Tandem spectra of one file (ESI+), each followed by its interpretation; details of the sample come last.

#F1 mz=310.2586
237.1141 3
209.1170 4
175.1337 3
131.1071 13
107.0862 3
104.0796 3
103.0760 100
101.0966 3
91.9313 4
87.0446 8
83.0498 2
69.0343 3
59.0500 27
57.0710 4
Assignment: Ion C15H36NO5+, likely [M+NH4]+ of C15H32O5; structure open. Likely class: Organooxygen compounds. Elutes at 127 s.
Structure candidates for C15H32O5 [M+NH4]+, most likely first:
CCCCOCCOCCOCOCCOCCCC (in silico): 19%
none of these: 81%
Peak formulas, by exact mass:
57.0710 = C4H9+
59.0500 = C3H7O+
87.0446 = C4H7O2+
103.0760 = C5H11O2+
131.1071 = C7H15O2+ loss of C8H21NO3

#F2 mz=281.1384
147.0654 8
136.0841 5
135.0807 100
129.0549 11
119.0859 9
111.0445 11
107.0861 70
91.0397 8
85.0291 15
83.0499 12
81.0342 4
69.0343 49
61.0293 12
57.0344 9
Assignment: Composition C15H21O5+; not identified further. Elutes at 131 s.
Structure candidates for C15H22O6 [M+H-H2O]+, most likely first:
Cc1ccc(C2OC(CO)C(O)C(C(O)CO)O2)cc1C: 27%
Cc1ccc(C2OCC(O)C(C(O)C(O)CO)O2)cc1C: 9%
Cc1ccc(C2OCC(O)C(C(O)C(O)CO)O2)c(C)c1: 7%
none of these: 57%
Peak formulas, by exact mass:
57.0344 = C3H5O+
61.0293 = C2H5O2+
69.0343 = C4H5O+
81.0342 = C5H5O+
83.0499 = C5H7O+ loss of C10H14O4
85.0291 = C4H5O2+ loss of C11H16O3
91.0397 = C3H7O3+ loss of C12H14O2
107.0861 = C8H11+ loss of C7H10O5
111.0445 = C6H7O2+ loss of C9H14O3
119.0859 = C9H11+ loss of C6H10O5
129.0549 = C6H9O3+ loss of C9H12O2
135.0807 = C9H11O+ loss of C6H10O4
147.0654 = C6H11O4+ loss of C9H10O

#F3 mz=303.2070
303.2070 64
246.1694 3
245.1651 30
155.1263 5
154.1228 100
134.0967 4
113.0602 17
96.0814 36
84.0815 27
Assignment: Ion C18H27N2O2+, likely [M+H]+ of C18H26N2O2; structure open. Elutes at 126 s.
Structure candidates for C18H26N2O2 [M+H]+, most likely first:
CC(=O)CCN1CCCCC1C(=O)Nc1c(C)cccc1C (in silico): 12%
none of these: 88%
Peak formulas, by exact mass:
84.0815 = C5H10N+
96.0814 = C6H10N+
113.0602 = C6H9O2+ loss of C12H18N2
154.1228 = C9H16NO+ loss of C9H11NO
245.1651 = C15H21N2O+ loss of C3H6O
303.2070 = C18H27N2O2+ precursor

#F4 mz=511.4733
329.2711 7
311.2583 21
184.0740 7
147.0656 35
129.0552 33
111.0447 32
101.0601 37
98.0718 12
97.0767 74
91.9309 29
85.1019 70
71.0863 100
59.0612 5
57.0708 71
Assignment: Composition C32H63O4+; not identified further. Elutes at 128 s.
Peak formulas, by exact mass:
57.0708 = C4H9+
71.0863 = C5H11+
85.1019 = C6H13+
101.0601 = C5H9O2+
111.0447 = C6H7O2+
129.0552 = C6H9O3+
147.0656 = C6H11O4+
311.2583 = C19H35O3+
329.2711 = C19H37O4+ loss of C13H26

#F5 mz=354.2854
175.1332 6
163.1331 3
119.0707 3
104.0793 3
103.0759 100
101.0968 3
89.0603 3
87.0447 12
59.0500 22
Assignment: Ion C17H40NO6+, likely [M+NH4]+ of C17H36O6; structure open. Likely class: Organooxygen compounds. Elutes at 124 s.
Structure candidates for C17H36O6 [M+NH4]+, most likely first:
CCCCOCCOCCOCOCCOCCOCCCC: 42%
none of these: 58%
Peak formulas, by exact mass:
59.0500 = C3H7O+
87.0447 = C4H7O2+
103.0759 = C5H11O2+
175.1332 = C9H19O3+ loss of C8H21NO3

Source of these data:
Organism or sample type: Homo sapiens
Acquired on: Q-Exactive
Preparation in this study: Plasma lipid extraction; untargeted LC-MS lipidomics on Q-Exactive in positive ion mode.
Method: positive mode LC-MS, Q-Exactive
Material: plasma
Clinical group: early-stage lung cancer
Title: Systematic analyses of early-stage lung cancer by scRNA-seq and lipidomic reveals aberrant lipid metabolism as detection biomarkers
